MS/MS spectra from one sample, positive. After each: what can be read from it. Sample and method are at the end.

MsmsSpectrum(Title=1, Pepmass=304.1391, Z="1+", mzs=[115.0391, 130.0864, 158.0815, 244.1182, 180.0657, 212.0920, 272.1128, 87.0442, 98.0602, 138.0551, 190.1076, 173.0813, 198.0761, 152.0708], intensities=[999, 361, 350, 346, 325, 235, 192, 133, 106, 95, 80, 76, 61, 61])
C13H22NO7+; most likely C13H21NO7 as [M+H]+. No structure assigned. Class: Carboxylic acids and derivatives. Estimated probability 0.98. Eluted at 293 s.
Fragment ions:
  m/z 87.0442 C4H7O2+
  m/z 98.0602 C5H8NO+
  m/z 115.0391 C5H7O3+
  m/z 130.0864 C6H12NO2+
  m/z 138.0551 C7H8NO2+
  m/z 152.0708 C8H10NO2+
  m/z 158.0815 C7H12NO3+
  m/z 173.0813 C8H13O4+
  m/z 190.1076 C8H16NO4+
  m/z 198.0761 C9H12NO4+
  m/z 212.0920 C10H14NO4+
  m/z 244.1182 C11H18NO5+
  m/z 272.1128 C12H18NO6+

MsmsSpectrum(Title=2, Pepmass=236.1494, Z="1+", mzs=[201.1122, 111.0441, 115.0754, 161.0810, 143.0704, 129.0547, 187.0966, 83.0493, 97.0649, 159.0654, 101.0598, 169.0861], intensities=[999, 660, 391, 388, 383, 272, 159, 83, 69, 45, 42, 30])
Ion formula C10H22NO5+; adduct and structure open. Estimated probability 1.00. Eluted at 301 s.
Fragment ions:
  m/z 83.0493 C5H7O+
  m/z 97.0649 C6H9O+
  m/z 101.0598 C5H9O2+
  m/z 111.0441 C6H7O2+
  m/z 115.0754 C6H11O2+
  m/z 129.0547 C6H9O3+
  m/z 143.0704 C7H11O3+
  m/z 159.0654 C7H11O4+
  m/z 161.0810 C7H13O4+
  m/z 187.0966 C9H15O4+
  m/z 201.1122 C10H17O4+

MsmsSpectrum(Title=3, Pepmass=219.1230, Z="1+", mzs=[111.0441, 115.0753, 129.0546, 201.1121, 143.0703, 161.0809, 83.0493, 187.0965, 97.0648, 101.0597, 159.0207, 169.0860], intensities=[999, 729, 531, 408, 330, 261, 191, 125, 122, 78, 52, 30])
C10H19O5+; most likely C10H18O5 as [M+H]+. No structure assigned. Estimated probability 0.99. Eluted at 302 s.
Fragment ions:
  m/z 83.0493 C5H7O+
  m/z 97.0648 C6H9O+
  m/z 101.0597 C5H9O2+
  m/z 111.0441 C6H7O2+
  m/z 115.0753 C6H11O2+
  m/z 129.0546 C6H9O3+
  m/z 143.0703 C7H11O3+
  m/z 161.0809 C7H13O4+
  m/z 187.0965 C9H15O4+
  m/z 201.1121 C10H17O4+
Candidates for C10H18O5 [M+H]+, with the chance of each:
  0.13 6-O-(3-hydroxypropyl) 1-O-methyl hexanedioate, COC(=O)CCCCC(=O)OCCCO
  0.10 7-(3-hydroxypropoxy)-7-oxoheptanoic acid, O=C(O)CCCCCC(=O)OCCCO (in silico)
  0.04 7-(2-methoxyethoxy)-7-oxoheptanoic acid, COCCOC(=O)CCCCCC(=O)O
  0.73 something else

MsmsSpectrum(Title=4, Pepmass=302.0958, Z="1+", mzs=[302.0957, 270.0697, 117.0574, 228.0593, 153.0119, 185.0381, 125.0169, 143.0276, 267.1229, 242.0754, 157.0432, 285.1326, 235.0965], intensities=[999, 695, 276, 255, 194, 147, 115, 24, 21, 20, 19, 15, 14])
C15H16N3O2S+; most likely C15H15N3O2S as [M+H]+. No structure assigned. Estimated probability 0.96. Eluted at 302 s.
Fragment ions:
  m/z 117.0574 C8H7N+•
  m/z 125.0169 C5H5N2S+
  m/z 153.0119 C6H5N2OS+
  m/z 185.0381 C7H9N2O2S+
  m/z 228.0593 C12H10N3S+
  m/z 270.0697 C14H12N3OS+
  m/z 302.0957 C15H16N3O2S+ precursor

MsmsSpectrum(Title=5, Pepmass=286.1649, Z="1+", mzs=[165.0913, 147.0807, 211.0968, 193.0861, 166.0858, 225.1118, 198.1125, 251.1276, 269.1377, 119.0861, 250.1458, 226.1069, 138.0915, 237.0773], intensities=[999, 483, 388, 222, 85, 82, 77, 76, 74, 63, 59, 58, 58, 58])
Ion formula C14H24NO5+; adduct and structure open. Estimated probability 1.00. Eluted at 304 s.
Fragment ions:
  m/z 119.0861 C9H11+
  m/z 147.0807 C10H11O+
  m/z 165.0913 C10H13O2+
  m/z 166.0858 C9H12NO2+
  m/z 193.0861 C11H13O3+
  m/z 198.1125 C10H16NO3+
  m/z 211.0968 C11H15O4+
  m/z 225.1118 C12H17O4+
  m/z 226.1069 C11H16NO4+
  m/z 251.1276 C14H19O4+
  m/z 269.1377 C14H21O5+

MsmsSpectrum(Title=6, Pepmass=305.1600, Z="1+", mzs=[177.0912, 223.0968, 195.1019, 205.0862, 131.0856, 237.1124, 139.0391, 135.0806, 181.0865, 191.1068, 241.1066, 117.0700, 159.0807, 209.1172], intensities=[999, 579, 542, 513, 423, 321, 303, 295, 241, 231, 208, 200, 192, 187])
C14H25O7+; most likely C14H24O7 as [M+H]+. No structure assigned. Estimated probability 0.99. Eluted at 312 s.
Fragment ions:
  m/z 117.0700 C9H9+
  m/z 131.0856 C10H11+
  m/z 135.0806 C9H11O+
  m/z 139.0391 C7H7O3+
  m/z 159.0807 C11H11O+
  m/z 177.0912 C11H13O2+
  m/z 191.1068 C12H15O2+
  m/z 195.1019 C11H15O3+
  m/z 205.0862 C12H13O3+
  m/z 209.1172 C12H17O3+
  m/z 223.0968 C12H15O4+
  m/z 237.1124 C13H17O4+
  m/z 241.1066 C12H17O5+

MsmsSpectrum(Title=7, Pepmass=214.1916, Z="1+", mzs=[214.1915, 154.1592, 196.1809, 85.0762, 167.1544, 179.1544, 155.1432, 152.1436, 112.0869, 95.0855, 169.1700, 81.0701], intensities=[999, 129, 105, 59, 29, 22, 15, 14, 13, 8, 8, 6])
Ion formula C11H24N3O+; adduct and structure open. Estimated probability 0.98. Eluted at 313 s.
Fragment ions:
  m/z 81.0701 C6H9+
  m/z 85.0762 C4H9N2+
  m/z 95.0855 C7H11+
  m/z 112.0869 C5H10N3+
  m/z 152.1436 C10H18N+
  m/z 154.1592 C10H20N+
  m/z 155.1432 C10H19O+
  m/z 167.1544 C10H19N2+
  m/z 169.1700 C10H21N2+
  m/z 179.1544 C11H19N2+
  m/z 196.1809 C11H22N3+
  m/z 214.1915 C11H24N3O+ precursor

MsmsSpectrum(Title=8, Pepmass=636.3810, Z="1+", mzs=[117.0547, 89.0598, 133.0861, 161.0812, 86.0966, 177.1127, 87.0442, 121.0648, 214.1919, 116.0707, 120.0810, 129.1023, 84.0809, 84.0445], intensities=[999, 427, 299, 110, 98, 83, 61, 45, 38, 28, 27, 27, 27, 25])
C27H58NO15+; most likely C27H54O15 as [M+NH4]+. No structure assigned. Class: Carboxylic acids and derivatives. Estimated probability 0.98. Eluted at 316 s.
Fragment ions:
  m/z 87.0442 C4H7O2+
  m/z 89.0598 C4H9O2+
  m/z 117.0547 C5H9O3+
  m/z 121.0648 C8H9O+
  m/z 133.0861 C6H13O3+
  m/z 161.0812 C7H13O4+
  m/z 177.1127 C8H17O4+
Candidates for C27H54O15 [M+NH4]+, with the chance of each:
  0.25 COC(=O)COCCOCCOCCOCCOCCOCCOCCOCCOCCOCCOCCOCCO
  0.21 O=C(O)CCOCCOCCOCCOCCOCCOCCOCCOCCOCCOCCOCCOCCO
  0.54 something else

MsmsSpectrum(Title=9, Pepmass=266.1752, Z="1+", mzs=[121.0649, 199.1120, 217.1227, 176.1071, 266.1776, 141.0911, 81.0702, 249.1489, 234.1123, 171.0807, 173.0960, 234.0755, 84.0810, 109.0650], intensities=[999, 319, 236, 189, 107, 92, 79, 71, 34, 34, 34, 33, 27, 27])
Ion formula C15H24NO3+; adduct and structure open. Estimated probability 1.00. Eluted at 318 s.
Fragment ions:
  m/z 81.0702 C6H9+
  m/z 121.0649 C8H9O+
  m/z 141.0911 C8H13O2+
  m/z 176.1071 C11H14NO+
  m/z 199.1120 C14H15O+
  m/z 217.1227 C14H17O2+
  m/z 249.1489 C15H21O3+
  m/z 266.1776 C15H24NO3+ precursor

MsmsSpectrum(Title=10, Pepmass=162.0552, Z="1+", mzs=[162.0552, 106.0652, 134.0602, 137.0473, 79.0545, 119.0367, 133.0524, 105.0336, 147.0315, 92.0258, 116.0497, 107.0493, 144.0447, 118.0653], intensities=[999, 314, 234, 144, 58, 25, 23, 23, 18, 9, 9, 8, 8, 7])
Ion formula C9H8NO2+; adduct and structure open. Estimated probability 1.00. Eluted at 325 s.
Fragment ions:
  m/z 79.0545 C6H7+
  m/z 105.0336 C7H5O+
  m/z 106.0652 C7H8N+
  m/z 134.0602 C8H8NO+
  m/z 137.0473 C7H7NO2+•
  m/z 162.0552 C9H8NO2+ precursor

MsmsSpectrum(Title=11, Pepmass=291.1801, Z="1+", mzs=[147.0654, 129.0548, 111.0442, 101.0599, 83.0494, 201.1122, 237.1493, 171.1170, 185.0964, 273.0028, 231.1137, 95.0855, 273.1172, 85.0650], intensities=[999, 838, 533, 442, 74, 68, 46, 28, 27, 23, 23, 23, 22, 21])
C14H27O6+; most likely C14H26O6 as [M+H]+. No structure assigned. Class: Fatty Acyls. Estimated probability 0.98. Eluted at 329 s.
Fragment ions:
  m/z 83.0494 C5H7O+
  m/z 101.0599 C5H9O2+
  m/z 111.0442 C6H7O2+
  m/z 129.0548 C6H9O3+
  m/z 147.0654 C6H11O4+
  m/z 201.1122 C10H17O4+
  m/z 237.1493 C14H21O3+

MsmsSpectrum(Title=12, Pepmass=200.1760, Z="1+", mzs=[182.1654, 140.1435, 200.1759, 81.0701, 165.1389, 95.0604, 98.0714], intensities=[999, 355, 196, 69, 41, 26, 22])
C10H22N3O+; most likely C10H21N3O as [M+H]+. No structure assigned. Estimated probability 0.95. Eluted at 330 s.
Fragment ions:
  m/z 81.0701 C6H9+
  m/z 140.1435 C9H18N+
  m/z 165.1389 C10H17N2+
  m/z 182.1654 C10H20N3+
  m/z 200.1759 C10H22N3O+ precursor

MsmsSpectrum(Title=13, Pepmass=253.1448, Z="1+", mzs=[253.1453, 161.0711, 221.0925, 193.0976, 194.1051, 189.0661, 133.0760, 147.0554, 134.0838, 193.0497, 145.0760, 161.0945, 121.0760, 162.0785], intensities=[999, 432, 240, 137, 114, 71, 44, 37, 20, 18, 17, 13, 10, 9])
Unassigned. Eluted at 337 s.

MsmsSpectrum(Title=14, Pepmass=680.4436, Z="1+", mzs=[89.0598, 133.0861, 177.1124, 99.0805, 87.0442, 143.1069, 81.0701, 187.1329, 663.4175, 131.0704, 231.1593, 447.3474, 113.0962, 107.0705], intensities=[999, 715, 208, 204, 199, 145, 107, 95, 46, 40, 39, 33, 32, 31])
C30H66NO15+; most likely C30H62O15 as [M+NH4]+. No structure assigned. Class: Organooxygen compounds. Estimated probability 0.98. Eluted at 338 s.
Fragment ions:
  m/z 81.0701 C6H9+
  m/z 87.0442 C4H7O2+
  m/z 89.0598 C4H9O2+
  m/z 99.0805 C6H11O+
  m/z 131.0704 C6H11O3+
  m/z 133.0861 C6H13O3+
  m/z 143.1069 C8H15O2+
  m/z 177.1124 C8H17O4+
  m/z 187.1329 C10H19O3+
  m/z 663.4175 C30H63O15+
Candidates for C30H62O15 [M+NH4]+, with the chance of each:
  0.10 CCC(COCCOCCOCCOCCO)(COCCOCCOCCOCCO)COCCOCCOCCOCCO (in silico)
  0.04 OCCOCCOCCOCCOCCOCCOCCCCOCCOCCOCCOCCOCCOCCOCCO
  0.86 something else

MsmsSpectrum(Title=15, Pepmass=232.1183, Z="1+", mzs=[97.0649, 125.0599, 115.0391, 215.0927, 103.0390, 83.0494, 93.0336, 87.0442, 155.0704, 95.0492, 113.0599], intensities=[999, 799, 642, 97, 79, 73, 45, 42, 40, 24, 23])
C10H18NO5+; most likely C10H14O5 as [M+NH4]+. No structure assigned. Estimated probability 0.97. Eluted at 343 s.
Fragment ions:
  m/z 83.0494 C5H7O+
  m/z 87.0442 C4H7O2+
  m/z 93.0336 C6H5O+
  m/z 97.0649 C6H9O+
  m/z 103.0390 C4H7O3+
  m/z 115.0391 C5H7O3+
  m/z 125.0599 C7H9O2+

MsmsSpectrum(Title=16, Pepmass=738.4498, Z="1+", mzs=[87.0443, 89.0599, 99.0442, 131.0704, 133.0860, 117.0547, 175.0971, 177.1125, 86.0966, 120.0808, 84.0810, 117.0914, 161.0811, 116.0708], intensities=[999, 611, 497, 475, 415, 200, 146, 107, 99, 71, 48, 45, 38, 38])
C32H68NO17+; most likely C32H64O17 as [M+NH4]+. No structure assigned. Class: Organooxygen compounds. Estimated probability 0.91. Eluted at 344 s.
Fragment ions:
  m/z 87.0443 C4H7O2+
  m/z 89.0599 C4H9O2+
  m/z 99.0442 C5H7O2+
  m/z 117.0547 C5H9O3+
  m/z 117.0914 C6H13O2+
  m/z 131.0704 C6H11O3+
  m/z 133.0860 C6H13O3+
  m/z 175.0971 C8H15O4+
  m/z 177.1125 C8H17O4+
Candidates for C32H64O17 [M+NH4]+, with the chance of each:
  0.44 CC(=O)OCCOCCOCCOCCOCCOCCOCCOCCOCCOCCOCCOCCOCCOCCOCCO
  0.56 something else

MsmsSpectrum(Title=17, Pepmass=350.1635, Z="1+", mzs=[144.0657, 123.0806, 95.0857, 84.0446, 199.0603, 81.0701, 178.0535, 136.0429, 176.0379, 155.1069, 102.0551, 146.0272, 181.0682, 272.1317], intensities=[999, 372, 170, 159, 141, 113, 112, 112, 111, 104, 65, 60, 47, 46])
C15H28NO6S+; most likely C15H27NO6S as [M+H]+. No structure assigned. Class: Carboxylic acids and derivatives. Estimated probability 0.98. Eluted at 345 s.
Fragment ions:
  m/z 81.0701 C6H9+
  m/z 84.0446 C4H6NO+
  m/z 95.0857 C7H11+
  m/z 102.0551 C4H8NO2+
  m/z 123.0806 C8H11O+
  m/z 136.0429 C4H10NO2S+
  m/z 144.0657 C6H10NO3+
  m/z 146.0272 C5H8NO2S+
  m/z 155.1069 C9H15O2+
  m/z 176.0379 C6H10NO3S+
  m/z 178.0535 C6H12NO3S+
  m/z 181.0682 C10H13OS+
  m/z 199.0603 C9H11O5+
  m/z 272.1317 C13H22NO3S+

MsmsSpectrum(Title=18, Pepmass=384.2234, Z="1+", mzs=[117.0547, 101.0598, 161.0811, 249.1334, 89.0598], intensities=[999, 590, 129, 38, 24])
C16H34NO9+; most likely C16H30O9 as [M+NH4]+. No structure assigned. Estimated probability 0.94. Eluted at 347 s.
Fragment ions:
  m/z 101.0598 C5H9O2+
  m/z 117.0547 C5H9O3+
  m/z 161.0811 C7H13O4+
Candidates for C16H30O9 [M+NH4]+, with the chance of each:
  0.10 CCOC(=O)CCOCCOCCOCCOCCOCC(=O)OC
  0.05 COC(=O)COCCOCCOCCOCCOCCOCC(C)=O (in silico)
  0.85 something else

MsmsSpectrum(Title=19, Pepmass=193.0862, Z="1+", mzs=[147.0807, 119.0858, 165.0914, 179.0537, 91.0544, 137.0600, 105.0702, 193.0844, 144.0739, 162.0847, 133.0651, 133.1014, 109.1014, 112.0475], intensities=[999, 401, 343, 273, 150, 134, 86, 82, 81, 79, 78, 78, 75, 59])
Ion formula C11H13O3+; adduct and structure open. Estimated probability 1.00. Eluted at 349 s.
Fragment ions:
  m/z 91.0544 C7H7+
  m/z 105.0702 C8H9+
  m/z 109.1014 C8H13+
  m/z 119.0858 C9H11+
  m/z 133.0651 C9H9O+
  m/z 137.0600 C8H9O2+
  m/z 147.0807 C10H11O+
  m/z 165.0914 C10H13O2+
  m/z 193.0844 C11H13O3+ precursor

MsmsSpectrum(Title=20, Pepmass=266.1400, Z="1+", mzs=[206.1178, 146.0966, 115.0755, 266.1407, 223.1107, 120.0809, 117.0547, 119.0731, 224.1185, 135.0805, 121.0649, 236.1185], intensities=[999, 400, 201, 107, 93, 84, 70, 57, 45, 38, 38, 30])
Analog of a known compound (CC(Cc1ccccc1)NC(CC(=O)O)C(=O)O); mass difference +14.0157, +CH2. That gives C14H19NO4 ([M+H]+). The link is tentative. Eluted at 351 s.
Fragment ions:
  m/z 120.0809 C8H10N+
  m/z 121.0649 C8H9O+
  m/z 135.0805 C9H11O+
  m/z 146.0966 C10H12N+
  m/z 206.1178 C12H16NO2+
  m/z 266.1407 C14H20NO4+ precursor

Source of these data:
Source given for the study: environmental samples
Mass spectrometer: Q Exactive
Extract: solid-phase extraction (PPL)
Setting: coral reef, Moorea
Material: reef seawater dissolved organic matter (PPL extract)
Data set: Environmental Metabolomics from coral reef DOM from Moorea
